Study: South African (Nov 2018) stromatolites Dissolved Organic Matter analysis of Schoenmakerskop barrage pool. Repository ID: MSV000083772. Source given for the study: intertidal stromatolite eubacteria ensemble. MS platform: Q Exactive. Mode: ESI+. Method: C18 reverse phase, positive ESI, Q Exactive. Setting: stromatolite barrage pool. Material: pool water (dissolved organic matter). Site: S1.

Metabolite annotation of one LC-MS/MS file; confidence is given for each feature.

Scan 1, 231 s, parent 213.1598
213.1594 [100] [C11H21N2O2+ (precursor)] | 195.1489 [84] [C11H19N2O+ (loss of H2O)] | 113.0708 [71] [C5H9N2O+] | 139.0864 [17] [C7H11N2O+ (loss of C4H10O)] | 135.1166 [12] [C10H15+ (loss of CH6N2O2)] | 152.1432 [8] [C10H18N+ (loss of CH3NO2)]
ID: The ion is C11H21N2O2+. Confidence 1.00.

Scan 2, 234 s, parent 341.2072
170.1174 [100] [C9H16NO2+] | 144.1018 [88] [C7H14NO2+] | 98.0964 [37] [C6H12N+] | 341.2079 [32] [C17H29N2O5+ (precursor)] | 295.2014 [15] [C16H27N2O3+ (loss of CH2O2)] | 124.1120 [7] [C8H14N+] | 116.1069 [6] [C6H14NO+]
ID: Perindoprilat, CCCC(NC(C)C(=O)N1C(C(=O)O)CC2CCCCC21)C(=O)O or a close isomer (C17H28N2O5, [M+H]+). Confidence 0.98.
Structure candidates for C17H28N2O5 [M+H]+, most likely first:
- Perindoprilat, CCCC(NC(C)C(=O)N1C(C(=O)O)CC2CCCCC21)C(=O)O 98%
- other 2%

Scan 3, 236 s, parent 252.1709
109.0760 [100] [C6H9N2+] | 252.1691 [49] [C13H22N3O2+ (precursor)] | 194.1174 [44] [C11H16NO2+ (loss of C2H6N2)] | 234.1606 [24] [C13H20N3O+ (loss of H2O)] | 235.1441 [17] [C13H19N2O2+ (loss of NH3)] | 126.0913 [9] [C7H12NO+] | 234.1115 [5] | 127.0865 [5] [C6H11N2O+] | 207.1130 [5] [C11H15N2O2+ (loss of C2H7N)] | 110.0600 [4] [C6H8NO+] | 220.1147 [4]
ID: Ion formula probably C13H22N3O2+. This ion alone may not settle the call. Confidence 0.87.

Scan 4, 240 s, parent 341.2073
170.1175 [100] [C9H16NO2+] | 144.1018 [89] [C7H14NO2+] | 341.2065 [38] [C17H29N2O5+ (precursor)] | 98.0964 [37] [C6H12N+] | 295.2014 [16] [C16H27N2O3+ (loss of CH2O2)] | 103.0753 [9] [C5H11O2+] | 124.1119 [8] [C8H14N+] | 89.0597 [7] | 116.1069 [6] [C6H14NO+] | 238.1519 [5]
ID: Perindoprilat, CCCC(NC(C)C(=O)N1C(C(=O)O)CC2CCCCC21)C(=O)O or a close isomer (C17H28N2O5, [M+H]+). Likely class: Carboxylic acids and derivatives. Confidence 0.96.
Structure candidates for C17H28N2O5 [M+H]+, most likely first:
- Perindoprilat, CCCC(NC(C)C(=O)N1C(C(=O)O)CC2CCCCC21)C(=O)O 96%
- other 4%

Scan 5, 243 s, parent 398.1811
381.1548 [100] [C19H25O8+ (loss of NH3)] | 363.1440 [67] [C19H23O7+ (loss of H2O + NH3)] | 345.1333 [56] [C19H21O6+ (loss of 2 H2O + NH3)] | 317.1385 [44] [C18H21O5+ (loss of CH7NO3)] | 363.1060 [32] | 335.1495 [27] [C18H23O6+ (loss of CH5NO2)] | 299.1277 [23] [C18H19O4+ (loss of CH9NO4)] | 381.1153 [22] | 335.1120 [21] [C17H19O7+ (loss of C2H9NO)] | 327.1224 [20] [C19H19O5+ (loss of H9NO3)] | 203.0702 [19] [C12H11O3+] | 317.1014 [19] [C17H17O6+ (loss of C2H11NO2)] | 271.1326 [15] [C17H19O3+] | 380.1290 [14] | 275.1274 [14] [C16H19O4+] | 221.0813 [14] [C12H13O4+] | 281.1172 [13] [C18H17O3+] | 257.1173 [13] [C16H17O3+]
ID: C19H28NO8+; most likely C19H24O8 as [M+NH4]+. No structure assigned. Confidence 0.97.

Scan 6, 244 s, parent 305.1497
305.1499 [100] [C16H21N2O4+ (precursor)] | 288.1228 [23] [C16H18NO4+ (loss of NH3)] | 273.1231 [18] [C15H17N2O3+ (loss of CH4O)] | 164.0704 [14] [C9H10NO2+] | 287.1388 [8] [C16H19N2O3+ (loss of H2O)] | 196.0966 [6] [C10H14NO3+] | 218.0811 [6] [C12H12NO3+ (loss of C4H9NO)] | 256.0966 [5] [C15H14NO3+ (loss of CH7NO)] | 228.1018 [5] [C14H14NO2+ (loss of C2H7NO2)] | 136.0756 [4] [C8H10NO+] | 110.0600 [4] [C6H8NO+] | 137.0596 [4] [C8H9O2+] | 122.0599 [3] [C7H8NO+] | 214.0865 [2] [C13H12NO2+ (loss of C3H9NO2)] | 245.1300 [2] | 218.1046 [2] | 287.1024 [1] | 229.1337 [1] [C14H17N2O+ (loss of C2H4O3)]
ID: The ion is C16H21N2O4+. Confidence 0.98.

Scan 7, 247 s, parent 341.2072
170.1175 [100] [C9H16NO2+] | 144.1019 [86] [C7H14NO2+] | 341.2061 [37] [C17H29N2O5+ (precursor)] | 98.0964 [35] [C6H12N+] | 295.2014 [16] [C16H27N2O3+ (loss of CH2O2)] | 180.0654 [8] [C9H10NO3+] | 124.1120 [7] [C8H14N+] | 116.1070 [6] [C6H14NO+] | 198.0759 [5] [C9H12NO4+]
ID: Perindoprilat, CCCC(NC(C)C(=O)N1C(C(=O)O)CC2CCCCC21)C(=O)O or a close isomer (C17H28N2O5, [M+H]+). Likely class: Carboxylic acids and derivatives. Confidence 0.96.
Structure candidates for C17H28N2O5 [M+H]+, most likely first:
- Perindoprilat, CCCC(NC(C)C(=O)N1C(C(=O)O)CC2CCCCC21)C(=O)O 96%
- other 4%

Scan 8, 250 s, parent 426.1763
391.1385 [100] [C20H23O8+ (loss of H2O + NH3)] | 409.1496 [62] [C20H25O9+ (loss of NH3)] | 345.1333 [54] [C19H21O6+ (loss of CH7NO3)] | 373.1280 [53] [C20H21O7+ (loss of 2 H2O + NH3)] | 117.0545 [51] [C5H9O3+] | 363.1451 [42] | 327.1229 [31] [C19H19O5+ (loss of CH9NO4)] | 299.1278 [23] [C18H19O4+] | 111.0441 [22] [C6H7O2+] | 285.1119 [22] [C17H17O4+] | 103.0389 [22] [C4H7O3+] | 317.1385 [20] [C18H21O5+] | 408.1690 [20] | 257.1176 [19] [C16H17O3+] | 243.1013 [17] [C15H15O3+] | 303.1229 [16] [C17H19O5+] | 83.0493 [15] [C5H7O+] | 301.1435 [15] [C18H21O4+]
ID: Ion formula probably C20H28NO9+. This ion alone may not settle the call. Confidence 0.81.

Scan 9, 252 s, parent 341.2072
170.1175 [100] [C9H16NO2+] | 144.1018 [87] [C7H14NO2+] | 98.0964 [34] [C6H12N+] | 341.2055 [34] [C17H29N2O5+ (precursor)] | 295.2015 [17] [C16H27N2O3+ (loss of CH2O2)] | 124.1120 [7] [C8H14N+] | 116.1069 [6] [C6H14NO+] | 323.1073 [4]
ID: Perindoprilat, CCCC(NC(C)C(=O)N1C(C(=O)O)CC2CCCCC21)C(=O)O or a close isomer (C17H28N2O5, [M+H]+). Confidence 0.97.
Structure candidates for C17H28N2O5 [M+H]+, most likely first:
- Perindoprilat, CCCC(NC(C)C(=O)N1C(C(=O)O)CC2CCCCC21)C(=O)O 97%
- other 3%

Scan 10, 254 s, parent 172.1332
109.1011 [100] [C8H13+ (loss of CH5NO2)] | 155.1064 [12] [C9H15O2+ (loss of NH3)] | 119.0854 [8] [C9H11+ (loss of 2 H2O + NH3)] | 95.0854 [8] [C7H11+ (loss of C2H7NO2)] | 137.0959 [6] [C9H13O+ (loss of H2O + NH3)] | 81.0700 [5] [C6H9+ (loss of C3H9NO2)] | 83.0856 [5] [C6H11+ (loss of C3H7NO2)] | 111.0803 [4] [C7H11O+ (loss of C2H7NO)]
ID: C9H18NO2+; most likely C9H14O2 as [M+NH4]+. No structure assigned. Confidence 0.83.

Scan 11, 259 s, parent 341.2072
170.1175 [100] [C9H16NO2+] | 144.1019 [93] [C7H14NO2+] | 98.0964 [38] [C6H12N+] | 341.2052 [36] [C17H29N2O5+ (precursor)] | 295.2017 [18] [C16H27N2O3+ (loss of CH2O2)] | 124.1121 [8] [C8H14N+] | 116.1070 [6] [C6H14NO+] | 213.1112 [5] [C11H17O4+] | 323.1064 [5] | 323.1423 [4]
ID: Perindoprilat, CCCC(NC(C)C(=O)N1C(C(=O)O)CC2CCCCC21)C(=O)O or a close isomer (C17H28N2O5, [M+H]+). Likely class: Carboxylic acids and derivatives. Confidence 0.96.
Structure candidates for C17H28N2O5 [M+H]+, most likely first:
- Perindoprilat, CCCC(NC(C)C(=O)N1C(C(=O)O)CC2CCCCC21)C(=O)O 96%
- other 4%

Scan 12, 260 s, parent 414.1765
379.1384 [100] [C19H23O8+ (loss of H2O + NH3)] | 333.1330 [59] [C18H21O6+ (loss of CH7NO3)] | 397.1498 [58] [C19H25O9+ (loss of NH3)] | 351.1436 [58] [C18H23O7+ (loss of CH5NO2)] | 361.1280 [57] [C19H21O7+ (loss of 2 H2O + NH3)] | 289.1532 [43] | 180.1020 [39] [C10H14NO2+] | 315.1228 [32] [C18H19O5+ (loss of CH9NO4)] | 305.1380 [24] [C17H21O5+] | 287.1283 [24] [C17H19O4+] | 361.1655 [22] | 343.1175 [22] [C19H19O6+ (loss of H9NO3)] | 291.1225 [22] [C16H19O5+] | 245.1177 [21] [C15H17O3+] | 379.1773 [20] | 379.0997 [19] | 229.1215 [17] [C15H17O2+] | 351.1060 [17]
ID: The ion is C19H28NO9+. Confidence 1.00.

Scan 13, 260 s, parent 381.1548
381.1526 [100] [C19H25O8+ (precursor)] | 363.1446 [59] [C19H23O7+ (loss of H2O)] | 317.1388 [35] [C18H21O5+ (loss of CH2O2 + H2O)] | 299.1280 [31] [C18H19O4+ (loss of CH6O4)] | 345.1342 [30] | 257.1171 [28] [C16H17O3+] | 229.1221 [25] [C15H17O2+] | 335.1504 [24] | 364.1397 [21] | 215.1064 [21] [C14H15O2+] | 275.1278 [20] [C16H19O4+] | 271.1331 [20] [C17H19O3+] | 363.1046 [18] | 303.1227 [17] [C17H19O5+ (loss of C2H6O3)] | 173.0956 [17] [C12H13O+] | 187.1120 [16] [C13H15O+] | 211.1123 [15] [C15H15O+] | 83.0493 [15] [C5H7O+]
ID: C19H25O8+; most likely C19H24O8 as [M+H]+. No structure assigned. Confidence 0.94.

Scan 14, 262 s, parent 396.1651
379.1389 [100] [C19H23O8+ (loss of NH3)] | 361.1283 [98] [C19H21O7+ (loss of H2O + NH3)] | 333.1338 [55] [C18H21O6+ (loss of CH5NO2)] | 315.1224 [54] [C18H19O5+ (loss of CH7NO3)] | 378.1596 [48] | 343.1169 [41] [C19H19O6+ (loss of 2 H2O + NH3)] | 343.1542 [40] | 361.1650 [40] | 315.1592 [29] | 379.1768 [27] | 297.1118 [27] [C18H17O4+ (loss of CH9NO4)] | 287.1275 [27] [C17H19O4+] | 360.1453 [26] | 273.1125 [26] [C16H17O4+] | 159.1201 [25] | 269.1171 [24] [C17H17O3+] | 241.1226 [23] [C16H17O2+] | 271.1326 [22] [C17H19O3+]
ID: The ion is C19H26NO8+. Confidence 0.99.

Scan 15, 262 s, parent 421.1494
421.1516 [100] [C21H25O9+ (precursor)] | 403.1383 [57] [C21H23O8+ (loss of H2O)] | 377.1607 [35] | 375.1447 [32] [C20H23O7+ (loss of CH2O2)] | 357.1345 [30] | 339.1222 [22] [C20H19O5+ (loss of CH6O4)] | 329.1385 [22] [C19H21O5+ (loss of C2H4O4)] | 385.1256 [21] | 311.1277 [21] [C19H19O4+] | 385.1712 [20] | 297.1122 [18] [C18H17O4+] | 339.1599 [18] | 109.0647 [17] [C7H9O+] | 227.1065 [17] [C15H15O2+] | 269.1171 [17] [C17H17O3+] | 211.1117 [16] [C15H15O+] | 173.0963 [15] [C12H13O+] | 199.1112 [14] [C14H15O+]
ID: The ion is C21H25O9+. Confidence 0.92.

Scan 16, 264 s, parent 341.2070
170.1175 [100] [C9H16NO2+] | 144.1018 [88] [C7H14NO2+] | 98.0964 [37] [C6H12N+] | 341.2058 [32] [C17H29N2O5+ (precursor)] | 295.2025 [16] [C16H27N2O3+ (loss of CH2O2)] | 124.1120 [8] [C8H14N+] | 116.1069 [7] [C6H14NO+]
ID: Perindoprilat, CCCC(NC(C)C(=O)N1C(C(=O)O)CC2CCCCC21)C(=O)O or a close isomer (C17H28N2O5, [M+H]+). Confidence 0.97.
Structure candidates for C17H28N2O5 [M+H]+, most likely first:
- Perindoprilat, CCCC(NC(C)C(=O)N1C(C(=O)O)CC2CCCCC21)C(=O)O 97%
- other 3%

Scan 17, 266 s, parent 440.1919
405.1549 [100] [C21H25O8+ (loss of H2O + NH3)] | 387.1435 [61] [C21H23O7+ (loss of 2 H2O + NH3)] | 359.1490 [54] [C20H23O6+ (loss of CH7NO3)] | 423.1742 [54] | 405.1153 [46] | 377.1608 [45] | 377.1223 [40] [C19H21O8+ (loss of C2H9NO)] | 423.1242 [39] | 341.1384 [38] [C20H21O5+ (loss of CH9NO4)] | 359.1117 [34] [C19H19O7+ (loss of C2H11NO2)] | 313.1435 [33] [C19H21O4+] | 345.1342 [25] | 317.1396 [24] | 369.1325 [23] [C21H21O6+ (loss of H9NO3)] | 299.1282 [22] [C18H19O4+] | 331.1171 [22] [C18H19O6+] | 297.1488 [20] [C19H21O3+] | 313.1067 [20] [C18H17O5+]
ID: C21H30NO9+; most likely C21H26O9 as [M+NH4]+. No structure assigned. Confidence 0.93.

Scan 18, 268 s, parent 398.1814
363.1442 [100] [C19H23O7+ (loss of H2O + NH3)] | 381.1548 [73] [C19H25O8+ (loss of NH3)] | 317.1386 [53] [C18H21O5+ (loss of CH7NO3)] | 345.1335 [48] [C19H21O6+ (loss of 2 H2O + NH3)] | 335.1490 [44] [C18H23O6+ (loss of CH5NO2)] | 299.1280 [29] [C18H19O4+ (loss of CH9NO4)] | 363.1056 [27] | 275.1277 [25] [C16H19O4+] | 257.1170 [23] [C16H17O3+] | 289.1435 [22] [C17H21O4+] | 271.1326 [22] [C17H19O3+] | 229.1225 [18] [C15H17O2+] | 335.1120 [18] [C17H19O7+ (loss of C2H9NO)] | 381.1151 [17] | 303.1228 [16] [C17H19O5+ (loss of C2H9NO3)] | 317.1022 [16] [C17H17O6+ (loss of C2H11NO2)] | 327.1223 [16] [C19H19O5+ (loss of H9NO3)] | 321.1329 [15] [C17H21O6+ (loss of C2H7NO2)]
ID: C19H28NO8+; most likely C19H24O8 as [M+NH4]+. No structure assigned. Confidence 0.96.

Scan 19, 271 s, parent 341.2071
170.1174 [100] [C9H16NO2+] | 144.1018 [88] [C7H14NO2+] | 98.0964 [36] [C6H12N+] | 341.2054 [34] [C17H29N2O5+ (precursor)] | 295.2010 [16] [C16H27N2O3+ (loss of CH2O2)] | 124.1119 [7] [C8H14N+] | 116.1070 [6] [C6H14NO+] | 323.1074 [4]
ID: Perindoprilat, CCCC(NC(C)C(=O)N1C(C(=O)O)CC2CCCCC21)C(=O)O or a close isomer (C17H28N2O5, [M+H]+). Confidence 0.96.
Structure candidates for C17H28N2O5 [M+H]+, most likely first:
- Perindoprilat, CCCC(NC(C)C(=O)N1C(C(=O)O)CC2CCCCC21)C(=O)O 96%
- other 4%

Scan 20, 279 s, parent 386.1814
351.1438 [100] [C18H23O7+ (loss of H2O + NH3)] | 333.1335 [59] [C18H21O6+ (loss of 2 H2O + NH3)] | 323.1485 [53] [C17H23O6+ (loss of CH5NO2)] | 305.1382 [52] [C17H21O5+ (loss of CH7NO3)] | 369.1559 [49] | 149.1071 [47] | 287.1276 [36] [C17H19O4+ (loss of CH9NO4)] | 89.0597 [33] [C4H9O2+] | 368.1094 [28] | 368.1518 [27] | 351.1060 [26] | 323.1117 [23] [C16H19O7+ (loss of C2H9NO)] | 291.1225 [22] [C16H19O5+ (loss of C2H9NO3)] | 315.1227 [22] [C18H19O5+ (loss of H9NO3)] | 263.1271 [20] [C15H19O4+] | 342.1928 [20] | 259.1327 [18] [C16H19O3+] | 245.1182 [18]
ID: C18H28NO8+; most likely C18H24O8 as [M+NH4]+. No structure assigned. Confidence 0.96.

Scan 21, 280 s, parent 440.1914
405.1548 [100] [C21H25O8+ (loss of H2O + NH3)] | 387.1434 [62] [C21H23O7+ (loss of 2 H2O + NH3)] | 423.1725 [54] | 359.1490 [54] [C20H23O6+ (loss of CH7NO3)] | 377.1604 [41] [C20H25O7+ (loss of CH5NO2)] | 423.1234 [31] | 405.1144 [29] | 341.1387 [28] [C20H21O5+ (loss of CH9NO4)] | 313.1432 [26] [C19H21O4+] | 377.1215 [26] | 345.1335 [25] [C19H21O6+ (loss of C2H9NO3)] | 359.1113 [24] [C19H19O7+ (loss of C2H11NO2)] | 299.1277 [23] [C18H19O4+] | 369.1327 [22] [C21H21O6+ (loss of H9NO3)] | 317.1385 [19] [C18H21O5+] | 271.1328 [18] [C17H19O3+] | 327.1227 [18] [C19H19O5+] | 331.1540 [17] [C19H23O5+]
ID: C21H30NO9+; most likely C21H26O9 as [M+NH4]+. No structure assigned. Confidence 0.92.

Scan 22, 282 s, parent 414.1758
379.1384 [100] [C19H23O8+ (loss of H2O + NH3)] | 397.1483 [60] [C19H25O9+ (loss of NH3)] | 333.1331 [57] [C18H21O6+ (loss of CH7NO3)] | 351.1435 [54] [C18H23O7+ (loss of CH5NO2)] | 361.1278 [51] [C19H21O7+ (loss of 2 H2O + NH3)] | 315.1224 [31] [C18H19O5+ (loss of CH9NO4)] | 361.1650 [29] | 287.1279 [25] [C17H19O4+] | 273.1123 [24] [C16H17O4+] | 379.1766 [23] | 291.1227 [22] [C16H19O5+] | 305.1380 [21] [C17H21O5+] | 319.1173 [19] [C17H19O6+ (loss of C2H9NO3)] | 396.1463 [19] | 333.1701 [18] | 343.1542 [17] | 245.1170 [17] [C15H17O3+] | 271.1329 [17] [C17H19O3+]
ID: C19H28NO9+; most likely C19H24O9 as [M+NH4]+. No structure assigned. Confidence 0.96.

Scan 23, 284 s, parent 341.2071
170.1175 [100] [C9H16NO2+] | 144.1018 [85] [C7H14NO2+] | 341.2062 [36] [C17H29N2O5+ (precursor)] | 98.0964 [35] [C6H12N+] | 295.2018 [15] [C16H27N2O3+ (loss of CH2O2)] | 124.1120 [8] [C8H14N+] | 116.1068 [5] [C6H14NO+] | 323.1422 [5]
ID: Perindoprilat, CCCC(NC(C)C(=O)N1C(C(=O)O)CC2CCCCC21)C(=O)O or a close isomer (C17H28N2O5, [M+H]+). Confidence 0.96.
Structure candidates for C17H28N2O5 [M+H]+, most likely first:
- Perindoprilat, CCCC(NC(C)C(=O)N1C(C(=O)O)CC2CCCCC21)C(=O)O 96%
- other 4%

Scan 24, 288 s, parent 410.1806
375.1440 [100] [C20H23O7+ (loss of H2O + NH3)] | 393.1550 [91] [C20H25O8+ (loss of NH3)] | 347.1492 [64] [C19H23O6+ (loss of CH5NO2)] | 329.1384 [59] [C19H21O5+ (loss of CH7NO3)] | 357.1328 [52] [C20H21O6+ (loss of 2 H2O + NH3)] | 283.1326 [30] [C18H19O3+] | 311.1280 [24] [C19H19O4+ (loss of CH9NO4)] | 287.1276 [24] [C17H19O4+] | 301.1432 [24] [C18H21O4+] | 392.1774 [22] | 315.1228 [21] [C18H19O5+ (loss of C2H9NO3)] | 392.1245 [20] | 357.1708 [19] | 269.1166 [19] [C17H17O3+] | 347.1117 [18] [C18H19O7+ (loss of C2H9NO)] | 375.1057 [17] | 375.1822 [16] | 333.1342 [16]
ID: C20H28NO8+; most likely C20H24O8 as [M+NH4]+. No structure assigned. Confidence 0.94.

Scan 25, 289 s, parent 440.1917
405.1545 [100] [C21H25O8+ (loss of H2O + NH3)] | 423.1689 [65] | 387.1421 [61] | 359.1489 [55] [C20H23O6+ (loss of CH7NO3)] | 377.1604 [39] [C20H25O7+ (loss of CH5NO2)] | 341.1385 [35] [C20H21O5+ (loss of CH9NO4)] | 377.1218 [32] [C19H21O8+ (loss of C2H9NO)] | 313.1432 [27] [C19H21O4+] | 299.1276 [26] [C18H19O4+] | 405.1139 [23] | 331.1538 [22] [C19H23O5+] | 331.1172 [22] [C18H19O6+] | 359.1113 [21] [C19H19O7+ (loss of C2H11NO2)] | 317.1382 [21] [C18H21O5+] | 345.1332 [20] [C19H21O6+ (loss of C2H9NO3)] | 369.1316 [20] | 271.1330 [20] [C17H19O3+] | 145.0858 [19] [C7H13O3+]
ID: C21H30NO9+; most likely C21H26O9 as [M+NH4]+. No structure assigned. Confidence 0.93.

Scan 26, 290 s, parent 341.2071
170.1175 [100] [C9H16NO2+] | 144.1019 [83] [C7H14NO2+] | 98.0964 [35] [C6H12N+] | 341.2058 [32] [C17H29N2O5+ (precursor)] | 295.2016 [15] [C16H27N2O3+ (loss of CH2O2)] | 124.1120 [7] [C8H14N+] | 116.1070 [5] [C6H14NO+]
ID: Perindoprilat, CCCC(NC(C)C(=O)N1C(C(=O)O)CC2CCCCC21)C(=O)O or a close isomer (C17H28N2O5, [M+H]+). Confidence 0.98.
Structure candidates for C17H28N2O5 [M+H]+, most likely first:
- Perindoprilat, CCCC(NC(C)C(=O)N1C(C(=O)O)CC2CCCCC21)C(=O)O 98%
- other 2%

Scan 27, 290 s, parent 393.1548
393.1541 [100] [C20H25O8+ (precursor)] | 375.1438 [72] [C20H23O7+ (loss of H2O)] | 329.1384 [51] [C19H21O5+ (loss of CH2O2 + H2O)] | 347.1495 [40] [C19H23O6+ (loss of CH2O2)] | 357.1334 [35] [C20H21O6+ (loss of 2 H2O)] | 269.1173 [30] [C17H17O3+] | 311.1277 [28] [C19H19O4+ (loss of CH6O4)] | 241.1220 [28] [C16H17O2+] | 375.1852 [27] | 283.1328 [27] [C18H19O3+] | 301.1431 [24] [C18H21O4+ (loss of C2H4O4)] | 287.1279 [23] [C17H19O4+] | 315.1225 [23] [C18H19O5+ (loss of C2H6O3)] | 255.1371 [20] [C17H19O2+] | 227.1069 [20] [C15H15O2+] | 173.0958 [18] [C12H13O+] | 229.1221 [18] [C15H17O2+] | 357.1707 [18]
ID: The ion is C20H25O8+. Confidence 1.00.

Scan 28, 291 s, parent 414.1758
379.1385 [100] [C19H23O8+ (loss of H2O + NH3)] | 397.1466 [59] | 333.1332 [54] [C18H21O6+ (loss of CH7NO3)] | 351.1433 [49] [C18H23O7+ (loss of CH5NO2)] | 361.1278 [49] [C19H21O7+ (loss of 2 H2O + NH3)] | 368.2421 [36] | 361.1652 [36] | 379.1769 [32] | 315.1226 [26] [C18H19O5+ (loss of CH9NO4)] | 273.1125 [24] [C16H17O4+] | 305.1382 [24] [C17H21O5+] | 333.1696 [21] | 319.1176 [21] [C17H19O6+ (loss of C2H9NO3)] | 287.1276 [21] [C17H19O4+] | 291.1226 [21] [C16H19O5+] | 315.1592 [20] | 245.1175 [19] [C15H17O3+] | 396.1925 [17]
ID: C19H28NO9+; most likely C19H24O9 as [M+NH4]+. No structure assigned. Confidence 0.96.

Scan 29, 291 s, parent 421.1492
421.1466 [100] [C21H25O9+ (precursor)] | 403.1394 [77] [C21H23O8+ (loss of H2O)] | 357.1335 [57] [C20H21O6+ (loss of CH2O2 + H2O)] | 403.1874 [51] | 375.1410 [46] | 297.1120 [40] [C18H17O4+] | 315.1234 [38] [C18H19O5+] | 385.1711 [38] | 357.1699 [34] | 311.1272 [33] [C19H19O4+] | 283.1324 [33] [C18H19O3+] | 329.1387 [33] [C19H21O5+ (loss of C2H4O4)] | 385.1210 [31] | 367.1552 [30] | 339.1600 [30] | 339.1227 [30] [C20H19O5+ (loss of CH6O4)] | 269.1171 [29] [C17H17O3+] | 297.1481 [28] [C19H21O3+]
ID: The ion is C21H25O9+. Confidence 0.92.
